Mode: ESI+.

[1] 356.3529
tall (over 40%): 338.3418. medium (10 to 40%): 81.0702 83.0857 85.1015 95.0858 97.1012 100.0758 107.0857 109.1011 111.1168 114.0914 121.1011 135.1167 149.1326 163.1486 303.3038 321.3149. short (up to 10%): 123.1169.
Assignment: The ion is C22H46NO2+. Class: Fatty Acyls. Confidence 1.00. tR 1121 s.
Annotated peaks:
- m/z 81.0702 C6H9+
- m/z 83.0857 C6H11+
- m/z 85.1015 C6H13+
- m/z 95.0858 C7H11+
- m/z 97.1012 C7H13+
- m/z 100.0758 C5H10NO+
- m/z 107.0857 C8H11+
- m/z 109.1011 C8H13+
- m/z 111.1168 C8H15+
- m/z 114.0914 C6H12NO+
- m/z 121.1011 C9H13+
- m/z 123.1169 C9H15+
- m/z 135.1167 C10H15+
- m/z 149.1326 C11H17+
- m/z 163.1486 C12H19+
- m/z 303.3038 C22H39+ (2 H2O + NH3 lost)
- m/z 321.3149 C22H41O+ (H2O + NH3 lost)
- m/z 338.3418 C22H44NO+ (H2O lost)

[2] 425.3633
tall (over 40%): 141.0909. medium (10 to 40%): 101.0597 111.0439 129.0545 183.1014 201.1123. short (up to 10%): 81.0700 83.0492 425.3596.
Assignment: The ion is C26H49O4+. Class: Fatty Acyls. Confidence 0.92. tR 1227 s.
Annotated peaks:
- m/z 81.0700 C6H9+
- m/z 83.0492 C5H7O+
- m/z 101.0597 C5H9O2+
- m/z 111.0439 C6H7O2+
- m/z 129.0545 C6H9O3+
- m/z 141.0909 C8H13O2+
- m/z 183.1014 C10H15O3+
- m/z 201.1123 C10H17O4+
- m/z 425.3596 C26H49O4+ (precursor)

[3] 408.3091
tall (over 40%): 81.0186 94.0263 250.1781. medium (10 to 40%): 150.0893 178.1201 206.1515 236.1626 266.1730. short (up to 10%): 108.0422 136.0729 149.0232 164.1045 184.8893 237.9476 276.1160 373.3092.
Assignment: No confident match or formula. tR 1168 s.

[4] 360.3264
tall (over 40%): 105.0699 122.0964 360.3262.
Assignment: Ion C24H42NO+, likely [M+H]+ of C24H41NO; structure open. Class: Fatty Acyls. Confidence 1.00. tR 1187 s.
Ranked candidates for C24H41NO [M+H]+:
- C16 0 N-Acyl 2-phenylethylamine, CCCCCCCCCCCCCCCC(=O)NCCc1ccccc1, p=0.30
- not listed, p=0.70
Annotated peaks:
- m/z 105.0699 C8H9+
- m/z 122.0964 C8H12N+
- m/z 360.3262 C24H42NO+ (precursor)

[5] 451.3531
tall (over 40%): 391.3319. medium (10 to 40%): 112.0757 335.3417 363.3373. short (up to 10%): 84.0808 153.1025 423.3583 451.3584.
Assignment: The ion is C26H47N2O4+. Class: Carboxylic acids and derivatives. Confidence 0.95. tR 1173 s.
Annotated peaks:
- m/z 84.0808 C5H10N+
- m/z 112.0757 C6H10NO+
- m/z 153.1025 C8H13N2O+
- m/z 335.3417 C22H43N2+
- m/z 363.3373 C23H43N2O+ (C3H4O3 lost)
- m/z 391.3319 C24H43N2O2+ (C2H4O2 lost)
- m/z 423.3583 C25H47N2O3+ (CO lost)
- m/z 451.3584 C26H47N2O4+ (precursor)

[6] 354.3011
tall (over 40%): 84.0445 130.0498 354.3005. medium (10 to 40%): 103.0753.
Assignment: Ion C21H40NO3+, likely [M+H]+ of C21H39NO3; structure open. Class: Carboxylic acids and derivatives. Confidence 0.94. tR 1170 s.
Ranked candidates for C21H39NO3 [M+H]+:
- hexadecyl (2S)-5-oxopyrrolidine-2-carboxylate, CCCCCCCCCCCCCCCCOC(=O)C1CCC(=O)N1, p=0.48
- not listed, p=0.52
Annotated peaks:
- m/z 84.0445 C4H6NO+
- m/z 103.0753 C5H11O2+
- m/z 130.0498 C5H8NO3+
- m/z 354.3005 C21H40NO3+ (precursor)

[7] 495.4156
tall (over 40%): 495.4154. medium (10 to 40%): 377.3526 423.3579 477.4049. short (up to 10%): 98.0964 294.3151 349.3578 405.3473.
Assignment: The ion is C29H55N2O4+. Confidence 0.98. tR 1096 s.
Annotated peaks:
- m/z 98.0964 C6H12N+
- m/z 294.3151 C20H40N+
- m/z 349.3578 C23H45N2+
- m/z 377.3526 C24H45N2O+
- m/z 405.3473 C25H45N2O2+ (C4H10O2 lost)
- m/z 423.3579 C25H47N2O3+ (C4H8O lost)
- m/z 477.4049 C29H53N2O3+ (H2O lost)
- m/z 495.4154 C29H55N2O4+ (precursor)

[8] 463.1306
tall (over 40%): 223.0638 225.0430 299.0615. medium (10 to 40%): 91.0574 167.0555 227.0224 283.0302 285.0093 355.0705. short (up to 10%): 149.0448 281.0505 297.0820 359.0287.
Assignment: The ion is C23H22F3N2O3S+. Confidence 0.92. tR 1101 s.
Annotated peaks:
- m/z 91.0574 C4H11S+
- m/z 299.0615 C16H9F2N2O2+
- m/z 359.0287 C17H9F2N2O3S+

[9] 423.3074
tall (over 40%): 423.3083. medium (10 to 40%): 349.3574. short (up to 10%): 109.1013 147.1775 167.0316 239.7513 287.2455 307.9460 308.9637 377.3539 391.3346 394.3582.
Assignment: Unknown. tR 1194 s.

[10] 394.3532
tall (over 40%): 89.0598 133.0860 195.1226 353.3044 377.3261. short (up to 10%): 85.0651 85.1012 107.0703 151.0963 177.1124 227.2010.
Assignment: Ion C21H48NO5+, likely [M+NH4]+ of C21H44O5; structure open. Class: Organooxygen compounds. Confidence 0.92. tR 1095 s.
Ranked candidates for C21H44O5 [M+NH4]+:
- 2-[2-[2-(2-tridecoxyethoxy)ethoxy]ethoxy]ethanol, CCCCCCCCCCCCCOCCOCCOCCOCCO, p=0.13
- 2-[2-[2-(2-tridecan-7-yloxyethoxy)ethoxy]ethoxy]ethanol, CCCCCCC(CCCCCC)OCCOCCOCCOCCO, p=0.06
- CCCCCCCCCCCC(C)OCCOCCOCCOCCO (in silico), p=0.04
- not listed, p=0.77
Annotated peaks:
- m/z 85.0651 C5H9O+
- m/z 85.1012 C6H13+
- m/z 107.0703 C4H11O3+
- m/z 151.0963 C6H15O4+
- m/z 195.1226 C8H19O5+
- m/z 377.3261 C21H45O5+ (NH3 lost)

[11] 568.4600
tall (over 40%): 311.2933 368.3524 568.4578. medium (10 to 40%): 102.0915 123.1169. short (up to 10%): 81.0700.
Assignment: Ion C33H62NO6+, likely [M+H]+ of C33H61NO6; structure open. Class: Fatty Acyls. Confidence 0.97. tR 1088 s.
Ranked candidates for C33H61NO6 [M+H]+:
- CCCCCCCCCCCCCCCCCC(=O)OCCN1C(C)(C)CC(OC(=O)CCC(=O)O)CC1(C)C (in silico), p=0.22
- not listed, p=0.78
Annotated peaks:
- m/z 81.0700 C6H9+
- m/z 102.0915 C5H12NO+
- m/z 123.1169 C9H15+
- m/z 311.2933 C20H39O2+
- m/z 368.3524 C23H46NO2+
- m/z 568.4578 C33H62NO6+ (precursor)

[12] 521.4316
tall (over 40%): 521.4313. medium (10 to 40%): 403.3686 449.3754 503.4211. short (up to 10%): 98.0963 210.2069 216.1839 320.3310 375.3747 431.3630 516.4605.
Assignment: Best formula C31H56N2O4 as [M+H]+; not identified further. tR 1102 s.
Annotated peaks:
- m/z 98.0963 C6H12N+
- m/z 320.3310 C22H42N+
- m/z 375.3747 C25H47N2+
- m/z 403.3686 C26H47N2O+
- m/z 431.3630 C27H47N2O2+ (C4H10O2 lost)
- m/z 449.3754 C27H49N2O3+ (C4H8O lost)
- m/z 503.4211 C31H55N2O3+ (H2O lost)
- m/z 521.4313 C31H57N2O4+ (precursor)

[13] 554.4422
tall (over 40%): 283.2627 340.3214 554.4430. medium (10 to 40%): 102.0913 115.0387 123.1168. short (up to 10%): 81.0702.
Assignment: The ion is C32H60NO6+. Class: Fatty Acyls. Confidence 0.96. tR 1076 s.
Annotated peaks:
- m/z 81.0702 C6H9+
- m/z 102.0913 C5H12NO+
- m/z 115.0387 C5H7O3+
- m/z 123.1168 C9H15+
- m/z 283.2627 C18H35O2+
- m/z 340.3214 C21H42NO2+
- m/z 554.4430 C32H60NO6+ (precursor)

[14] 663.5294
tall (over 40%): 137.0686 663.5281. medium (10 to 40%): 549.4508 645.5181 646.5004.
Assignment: Ion C37H72N2NaO6+, likely [M+Na]+ of C37H72N2O6; structure open. Class: Carboxylic acids and derivatives. This ion alone may not settle the call. Confidence 0.92. tR 1174 s.
Annotated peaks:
- m/z 137.0686 C5H10N2NaO+
- m/z 645.5181 C37H70N2NaO5+ (H2O lost)
- m/z 646.5004 C37H69NNaO6+ (NH3 lost)
- m/z 663.5281 C37H72N2NaO6+ (precursor)

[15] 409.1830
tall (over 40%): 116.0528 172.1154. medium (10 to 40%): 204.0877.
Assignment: Unknown. tR 1183 s.

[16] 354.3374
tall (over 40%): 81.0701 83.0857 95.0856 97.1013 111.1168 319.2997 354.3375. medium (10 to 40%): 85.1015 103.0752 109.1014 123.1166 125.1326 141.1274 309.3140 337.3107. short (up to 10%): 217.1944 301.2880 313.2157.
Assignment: The ion is C22H44NO2+. Confidence 0.96. tR 1137 s.
Annotated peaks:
- m/z 81.0701 C6H9+
- m/z 83.0857 C6H11+
- m/z 85.1015 C6H13+
- m/z 95.0856 C7H11+
- m/z 97.1013 C7H13+
- m/z 103.0752 C5H11O2+
- m/z 109.1014 C8H13+
- m/z 111.1168 C8H15+
- m/z 123.1166 C9H15+
- m/z 125.1326 C9H17+
- m/z 141.1274 C9H17O+
- m/z 301.2880 C22H37+ (2 H2O + NH3 lost)
- m/z 309.3140 C21H41O+ (CH3NO lost)
- m/z 319.2997 C22H39O+ (H2O + NH3 lost)
- m/z 337.3107 C22H41O2+ (NH3 lost)
- m/z 354.3375 C22H44NO2+ (precursor)

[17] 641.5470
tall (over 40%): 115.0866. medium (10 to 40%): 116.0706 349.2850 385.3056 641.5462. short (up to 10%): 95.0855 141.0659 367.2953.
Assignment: Ion C37H73N2O6+, likely [M+H]+ of C37H72N2O6; structure open. Class: Carboxylic acids and derivatives. Confidence 0.99. tR 1173 s.
Annotated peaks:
- m/z 95.0855 C7H11+
- m/z 115.0866 C5H11N2O+
- m/z 116.0706 C5H10NO2+
- m/z 141.0659 C6H9N2O2+
- m/z 349.2850 C21H37N2O2+
- m/z 367.2953 C21H39N2O3+
- m/z 385.3056 C21H41N2O4+
- m/z 641.5462 C37H73N2O6+ (precursor)

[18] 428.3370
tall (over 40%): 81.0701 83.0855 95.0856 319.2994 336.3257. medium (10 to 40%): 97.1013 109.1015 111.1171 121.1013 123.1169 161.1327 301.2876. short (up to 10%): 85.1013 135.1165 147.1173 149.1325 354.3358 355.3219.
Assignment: The ion is C24H46NO5+. Confidence 0.96. tR 1109 s.
Annotated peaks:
- m/z 81.0701 C6H9+
- m/z 83.0855 C6H11+
- m/z 85.1013 C6H13+
- m/z 95.0856 C7H11+
- m/z 97.1013 C7H13+
- m/z 109.1015 C8H13+
- m/z 111.1171 C8H15+
- m/z 121.1013 C9H13+
- m/z 123.1169 C9H15+
- m/z 135.1165 C10H15+
- m/z 147.1173 C11H15+
- m/z 149.1325 C11H17+
- m/z 161.1327 C12H17+
- m/z 301.2876 C22H37+
- m/z 319.2994 C22H39O+
- m/z 336.3257 C22H42NO+ (C2H4O4 lost)
- m/z 354.3358 C22H44NO2+ (C2H2O3 lost)
- m/z 355.3219 C22H43O3+ (C2H3NO2 lost)

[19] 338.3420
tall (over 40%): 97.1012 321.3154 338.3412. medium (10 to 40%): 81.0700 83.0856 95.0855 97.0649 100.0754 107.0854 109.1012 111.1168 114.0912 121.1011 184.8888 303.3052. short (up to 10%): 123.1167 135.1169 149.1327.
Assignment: The ion is C22H44NO+. Class: Fatty Acyls. Confidence 1.00. tR 1175 s.
Annotated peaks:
- m/z 81.0700 C6H9+
- m/z 83.0856 C6H11+
- m/z 95.0855 C7H11+
- m/z 97.0649 C6H9O+
- m/z 97.1012 C7H13+
- m/z 100.0754 C5H10NO+
- m/z 107.0854 C8H11+
- m/z 109.1012 C8H13+
- m/z 111.1168 C8H15+
- m/z 114.0912 C6H12NO+
- m/z 121.1011 C9H13+
- m/z 123.1167 C9H15+
- m/z 135.1169 C10H15+
- m/z 149.1327 C11H17+
- m/z 303.3052 C22H39+ (H2O + NH3 lost)
- m/z 321.3154 C22H41O+ (NH3 lost)
- m/z 338.3412 C22H44NO+ (precursor)

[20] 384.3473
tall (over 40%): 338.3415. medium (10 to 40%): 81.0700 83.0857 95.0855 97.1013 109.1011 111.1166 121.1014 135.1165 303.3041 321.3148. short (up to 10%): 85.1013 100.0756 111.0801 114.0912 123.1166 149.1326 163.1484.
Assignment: Ion C23H46NO3+, likely [M+H]+ of C23H45NO3; structure open. Confidence 0.98. tR 1180 s.
Ranked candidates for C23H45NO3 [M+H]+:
- 23-amino-23-oxotricosanoic acid, NC(=O)CCCCCCCCCCCCCCCCCCCCCC(=O)O, p=0.14
- not listed, p=0.86
Annotated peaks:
- m/z 81.0700 C6H9+
- m/z 83.0857 C6H11+
- m/z 85.1013 C6H13+
- m/z 95.0855 C7H11+
- m/z 97.1013 C7H13+
- m/z 100.0756 C5H10NO+
- m/z 109.1011 C8H13+
- m/z 111.0801 C7H11O+
- m/z 111.1166 C8H15+
- m/z 114.0912 C6H12NO+
- m/z 121.1014 C9H13+
- m/z 123.1166 C9H15+
- m/z 135.1165 C10H15+
- m/z 149.1326 C11H17+
- m/z 163.1484 C12H19+
- m/z 303.3041 C22H39+ (CH7NO3 lost)
- m/z 321.3148 C22H41O+ (CH5NO2 lost)
- m/z 338.3415 C22H44NO+ (CH2O2 lost)

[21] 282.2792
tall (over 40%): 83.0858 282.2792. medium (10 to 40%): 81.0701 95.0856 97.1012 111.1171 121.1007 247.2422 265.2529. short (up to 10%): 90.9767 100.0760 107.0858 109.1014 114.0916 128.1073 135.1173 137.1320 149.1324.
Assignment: Level 3: C18H35NO | [M+H]+ | FA 18:1 amide or isomer. Class: fatty acid amide. tR 1128 s.
Annotated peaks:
- m/z 81.0701 C6H9+
- m/z 83.0858 C6H11+
- m/z 95.0856 C7H11+
- m/z 97.1012 C7H13+
- m/z 100.0760 C5H10NO+
- m/z 107.0858 C8H11+
- m/z 109.1014 C8H13+
- m/z 111.1171 C8H15+
- m/z 114.0916 C6H12NO+
- m/z 121.1007 C9H13+
- m/z 128.1073 C7H14NO+
- m/z 135.1173 C10H15+
- m/z 137.1320 C10H17+
- m/z 149.1324 C11H17+
- m/z 247.2422 C18H31+ (H2O + NH3 lost)
- m/z 265.2529 C18H33O+ (NH3 lost)
- m/z 282.2792 C18H36NO+ (precursor)

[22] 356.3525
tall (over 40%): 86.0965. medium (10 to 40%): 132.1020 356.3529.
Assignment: Ion C22H46NO2+, likely [M+H]+ of C22H45NO2; structure open. Class: Carboxylic acids and derivatives. Confidence 0.99. tR 1069 s.
Annotated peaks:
- m/z 86.0965 C5H12N+
- m/z 132.1020 C6H14NO2+
- m/z 356.3529 C22H46NO2+ (precursor)

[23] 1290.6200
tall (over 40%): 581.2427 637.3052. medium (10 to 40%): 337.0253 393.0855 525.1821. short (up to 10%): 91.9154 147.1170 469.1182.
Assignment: Not annotated. tR 1149 s.

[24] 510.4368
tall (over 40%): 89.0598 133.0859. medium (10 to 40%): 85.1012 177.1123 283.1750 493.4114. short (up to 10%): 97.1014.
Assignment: Ion C27H60NO7+, likely [M+NH4]+ of C27H56O7; structure open. Class: Organooxygen compounds. Confidence 0.97. tR 1151 s.
Ranked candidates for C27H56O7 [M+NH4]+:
- CCCCCCCCCCCCCCCOCCOCCOCCOCCOCCOCCO, p=0.50
- not listed, p=0.50
Annotated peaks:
- m/z 85.1012 C6H13+
- m/z 97.1014 C7H13+
- m/z 283.1750 C12H27O7+
- m/z 493.4114 C27H57O7+ (NH3 lost)

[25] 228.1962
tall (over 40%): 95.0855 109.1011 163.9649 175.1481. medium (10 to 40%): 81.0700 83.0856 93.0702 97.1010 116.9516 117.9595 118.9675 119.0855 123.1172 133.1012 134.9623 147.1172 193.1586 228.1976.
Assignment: The ion is C13H26NO2+. Confidence 0.99. tR 1168 s.
Annotated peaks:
- m/z 81.0700 C6H9+
- m/z 83.0856 C6H11+
- m/z 93.0702 C7H9+
- m/z 95.0855 C7H11+
- m/z 97.1010 C7H13+
- m/z 109.1011 C8H13+
- m/z 119.0855 C9H11+
- m/z 123.1172 C9H15+
- m/z 133.1012 C10H13+ (C3H13NO2 lost)
- m/z 147.1172 C11H15+ (C2H11NO2 lost)
- m/z 175.1481 C13H19+ (2 H2O + NH3 lost)
- m/z 193.1586 C13H21O+ (H2O + NH3 lost)
- m/z 228.1976 C13H26NO2+ (precursor)

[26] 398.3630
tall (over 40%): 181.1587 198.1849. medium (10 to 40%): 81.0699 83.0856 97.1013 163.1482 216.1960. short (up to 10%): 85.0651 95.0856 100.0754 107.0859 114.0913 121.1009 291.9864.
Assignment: Ion C24H48NO3+, likely [M+H]+ of C24H47NO3; structure open. Class: Fatty Acyls. Confidence 0.99. tR 1201 s.
Ranked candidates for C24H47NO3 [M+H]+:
- 12-(dodecanoylamino)dodecanoic acid, CCCCCCCCCCCC(=O)NCCCCCCCCCCCC(=O)O, p=0.13
- CCCCCCCCCCCC(=O)OC(CCCCCCCCC)CC(N)=O (in silico), p=0.08
- not listed, p=0.79
Annotated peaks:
- m/z 81.0699 C6H9+
- m/z 83.0856 C6H11+
- m/z 85.0651 C5H9O+
- m/z 95.0856 C7H11+
- m/z 97.1013 C7H13+
- m/z 100.0754 C5H10NO+
- m/z 107.0859 C8H11+
- m/z 114.0913 C6H12NO+
- m/z 121.1009 C9H13+
- m/z 163.1482 C12H19+
- m/z 181.1587 C12H21O+
- m/z 198.1849 C12H24NO+
- m/z 216.1960 C12H26NO2+

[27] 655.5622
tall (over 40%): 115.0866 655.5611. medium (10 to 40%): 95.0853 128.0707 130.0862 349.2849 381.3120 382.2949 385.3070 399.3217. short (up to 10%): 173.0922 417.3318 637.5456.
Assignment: Ion C38H75N2O6+, likely [M+H]+ of C38H74N2O6; structure open. Class: Carboxylic acids and derivatives. Confidence 0.97. tR 1190 s.
Annotated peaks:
- m/z 95.0853 C7H11+
- m/z 115.0866 C5H11N2O+
- m/z 128.0707 C6H10NO2+
- m/z 130.0862 C6H12NO2+
- m/z 173.0922 C7H13N2O3+
- m/z 349.2849 C21H37N2O2+
- m/z 381.3120 C22H41N2O3+
- m/z 382.2949 C22H40NO4+
- m/z 385.3070 C21H41N2O4+
- m/z 399.3217 C22H43N2O4+
- m/z 417.3318 C22H45N2O5+
- m/z 655.5611 C38H75N2O6+ (precursor)

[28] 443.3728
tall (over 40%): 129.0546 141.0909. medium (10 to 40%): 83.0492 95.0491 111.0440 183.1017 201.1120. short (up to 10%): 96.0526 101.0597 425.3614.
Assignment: Ion C26H51O5+, likely [M+H]+ of C26H50O5; structure open. Class: Fatty Acyls. Confidence 0.98. tR 1227 s.
Annotated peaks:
- m/z 83.0492 C5H7O+
- m/z 95.0491 C6H7O+
- m/z 101.0597 C5H9O2+
- m/z 111.0440 C6H7O2+
- m/z 129.0546 C6H9O3+
- m/z 141.0909 C8H13O2+
- m/z 183.1017 C10H15O3+
- m/z 201.1120 C10H17O4+
- m/z 425.3614 C26H49O4+ (H2O lost)

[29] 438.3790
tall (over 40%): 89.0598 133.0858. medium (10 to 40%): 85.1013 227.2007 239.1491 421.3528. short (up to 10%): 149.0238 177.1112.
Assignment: Ion C23H52NO6+, likely [M+NH4]+ of C23H48O6; structure open. Class: Organooxygen compounds. Confidence 0.93. tR 1094 s.
Ranked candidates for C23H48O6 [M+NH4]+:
- 2-[2-[2-[2-(2-tridecoxyethoxy)ethoxy]ethoxy]ethoxy]ethanol, CCCCCCCCCCCCCOCCOCCOCCOCCOCCO, p=0.45
- not listed, p=0.55
Annotated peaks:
- m/z 85.1013 C6H13+
- m/z 227.2007 C14H27O2+
- m/z 239.1491 C10H23O6+
- m/z 421.3528 C23H49O6+ (NH3 lost)

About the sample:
Species: Serratia plymuthica
Mass spectrometer: Q-Exactive
Study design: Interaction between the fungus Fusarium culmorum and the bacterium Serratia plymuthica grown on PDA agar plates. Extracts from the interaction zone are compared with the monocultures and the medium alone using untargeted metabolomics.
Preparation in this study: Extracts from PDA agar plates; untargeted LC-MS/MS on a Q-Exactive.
Medium: PDA agar
Treatment: monoculture
Data set: Fusarium - Serratia Interaction
